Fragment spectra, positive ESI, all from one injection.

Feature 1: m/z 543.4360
strong (>30%): 272.2211 [C15H30NO3+]
medium (5-30%): 90.0552 [C3H8NO2+] 273.2238
weak (<5%): 274.2245
The ion is C30H59N2O6+. Estimated probability 0.99. Observed at 346 s.

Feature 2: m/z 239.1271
strong (>30%): 163.0759 [C10H11O2+ loss of C3H8O2]
medium (5-30%): 105.0325 [C7H5O+] 117.0899 [C6H13O2+] 164.0787 239.1260 [precursor]
weak (<5%): 95.0887 109.0978 127.1534 183.1728
Ion C13H19O4+, likely [M+H]+ of C13H18O4; structure open. Estimated probability 0.98. Observed at 248 s.
Possible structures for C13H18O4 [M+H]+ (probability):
- 1-(2-hydroxypropoxy)propan-2-yl benzoate, CC(O)COCC(C)OC(=O)c1ccccc1: 30%
- 3-(3-hydroxypropoxy)propyl benzoate, O=C(OCCCOCCCO)c1ccccc1: 12%
- 2-(2-hydroxypropoxy)propyl benzoate, CC(O)COC(C)COC(=O)c1ccccc1: 6%
- 1-(1-hydroxypropan-2-yloxy)propan-2-yl benzoate, CC(CO)OCC(C)OC(=O)c1ccccc1: 6%
- 2-(1-hydroxypropan-2-yloxy)propyl benzoate, CC(CO)OC(C)COC(=O)c1ccccc1: 3%
- none of these: 43%

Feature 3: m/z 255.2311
strong (>30%): 237.2190 [C16H29O+ loss of H2O] 255.2275
medium (5-30%): 93.0700 [C7H9+] 95.0826 97.0611 99.0797 [C6H11O+] 108.0873 111.0805 [C7H11O+] 111.1181 121.0997 [C9H13+] 122.1040 125.0947 [C8H13O+] 135.1134 157.1248 163.1475 167.1422 [C11H19O+ loss of C5H12O] 171.1376 [C10H19O2+ loss of C6H12] 172.1389 181.1633 199.1719 219.2086 [C16H27+ loss of 2 H2O] 238.2227
The ion is C16H31O2+. Estimated probability 1.00. Observed at 359 s.

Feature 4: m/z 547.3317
strong (>30%): 133.0861 [C6H13O3+] 177.1119 [C8H17O4+] 547.3294 [precursor]
medium (5-30%): 89.0596 [C4H9O2+] 221.1374 [C10H21O5+] 239.1501 [C10H23O6+] 265.1624 [C12H25O6+] 283.1756 [C12H27O7+] 309.1891 [C14H29O7+] 415.2573 459.2763 [C20H43O11+ loss of C4H8O2]
weak (<5%): 90.0608 131.0696 [C6H11O3+] 175.0954 [C8H15O4+] 237.1295 327.1997 [C14H31O8+] 353.2162 [C16H33O8+] 371.2325 397.2463 485.3015 503.3004 504.3189
The ion is C24H51O13+. Estimated probability 0.99. Observed at 172 s.

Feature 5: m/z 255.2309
strong (>30%): 219.2096 [C16H27+ loss of 2 H2O] 237.2200 [C16H29O+ loss of H2O] 255.2301 [precursor]
medium (5-30%): 85.1054 95.0854 [C7H11+] 97.0648 [C6H9O+] 97.0991 109.1031 111.0801 [C7H11O+] 111.1151 115.0748 [C6H11O2+] 121.1047 135.1154 [C10H15+] 139.1130 149.1274 153.1239 157.1209 [C9H17O2+ loss of C7H14] 163.1477 167.1420 [C11H19O+ loss of C5H12O] 181.1548 185.1559 220.2140
The ion is C16H31O2+. Estimated probability 1.00. Observed at 366 s.

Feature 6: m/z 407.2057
strong (>30%): 327.2494 [C17H36NaO4+ loss of SO3]
medium (5-30%): 328.2575 407.2057 [precursor]
Ion C17H36NaO7S+, likely [M+Na]+ of C17H36O7S; structure open. Estimated probability 0.93. Observed at 338 s.
Possible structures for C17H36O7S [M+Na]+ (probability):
- 2-[2-(2-undecoxyethoxy)ethoxy]ethyl hydrogen sulfate, CCCCCCCCCCCOCCOCCOCCOS(=O)(=O)O: 46%
- none of these: 54%

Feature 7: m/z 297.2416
strong (>30%): 279.2309 [C18H31O2+ loss of H2O] 280.2343 297.2406 [precursor]
medium (5-30%): 93.0680 99.0817 121.0993 123.1151 135.1178 [C10H15+] 147.1160 [C11H15+] 163.1123 [C11H15O+] 163.1478 [C12H19+] 166.1269 181.1631 231.2120 [C17H27+ loss of CH6O3] 232.2166 251.2415 261.2201 [C18H29O+ loss of 2 H2O]
weak (<5%): 95.0867 [C7H11+] 117.0678 125.0960 [C8H13O+] 201.1657 262.2296
Ion C18H33O3+, likely [M+H]+ of C18H32O3; structure open. Likely class: Fatty Acyls. Estimated probability 0.90. Observed at 379 s.

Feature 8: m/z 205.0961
strong (>30%): 188.0697 [C11H10NO2+ loss of NH3]
medium (5-30%): 146.0594 [C9H8NO+ loss of C2H5NO] 170.0594 [C11H8NO+ loss of H2O + NH3] 189.0773 205.0995
weak (<5%): 105.0349 119.0700 132.0789 159.0958 170.0910 182.9966
[M+H]+, C11H12N2O2, NC(Cc1c[nH]c2ccccc12)C(=O)O, Tryptophan [level 2] The spectrum does not separate it from O=C(O)CNCc1c[nH]c2ccccc12. Observed at 76 s.

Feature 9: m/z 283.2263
strong (>30%): 265.2154 [C17H29O2+ loss of H2O]
medium (5-30%): 85.0644 [C5H9O+] 97.0654 [C6H9O+] 123.0865 137.0918 137.1342 147.1154 [C11H15+] 149.0934 153.1276 [C10H17O+] 167.1420 [C11H19O+] 191.1369 229.1992 230.1961 242.2516 242.2815 243.2230 247.2012 265.2538 266.2267 266.2836 277.0985 283.2240 [precursor]
Ion C17H31O3+, likely [M+H]+ of C17H30O3; structure open. Estimated probability 0.92. Observed at 355 s.

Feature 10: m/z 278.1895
strong (>30%): 278.1889 [precursor]
medium (5-30%): 233.1309 [C18H17+ loss of C2H7N]
weak (<5%): 91.0554 [C7H7+] 105.0705 [C8H9+] 106.0714 115.0564 117.0699 [C9H9+] 155.0867 178.0789 179.0859 [C14H11+ loss of C6H13N] 191.0844 [C15H11+ loss of C5H13N] 192.0900 193.0998 [C15H13+ loss of C5H11N] 203.0841 204.0933 205.1010 [C16H13+ loss of C4H11N] 217.0974 218.1060 234.1369
The ion is C20H24N+. Likely class: Dibenzocycloheptenes. Estimated probability 1.00. Observed at 245 s.

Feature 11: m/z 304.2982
strong (>30%): 304.2989 [precursor]
medium (5-30%): 91.0542 [C7H7+] 212.2367 [C14H30N+ loss of C7H8]
weak (<5%): 93.0607 95.0866 [C7H11+] 107.0388 213.2382 221.0225 259.1141 300.8840
Benzododecinium, CCCCCCCCCCCC[N+](C)(C)Cc1ccccc1 or a close isomer (C21H38N, [M]+). Estimated probability 0.95. Observed at 351 s.
Possible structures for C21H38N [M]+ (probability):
- Benzododecinium, CCCCCCCCCCCC[N+](C)(C)Cc1ccccc1: 95%
- none of these: 5%

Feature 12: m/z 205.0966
strong (>30%): 188.0700 [C11H10NO2+ loss of NH3]
medium (5-30%): 146.0617 147.0607 159.0916 [C10H11N2+ loss of CH2O2] 189.0663 205.0963 [precursor]
weak (<5%): 105.0325 118.0633 144.0831 151.1089 164.0323 170.0639 180.0134 186.9869
Level 2: Tryptophan | C11H12N2O2 | [M+H]+ | NC(Cc1c[nH]c2ccccc12)C(=O)O The isomer O=C(O)CNCc1c[nH]c2ccccc12 fits about as well. Observed at 75 s.

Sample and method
Organism: Homo sapiens
MS platform: maXis
Preparation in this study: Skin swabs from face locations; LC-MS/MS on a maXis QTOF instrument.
Run details: material: facial skin swab; treatment: Colgate facial cleanser; time: day 14, 84 hours after use
Data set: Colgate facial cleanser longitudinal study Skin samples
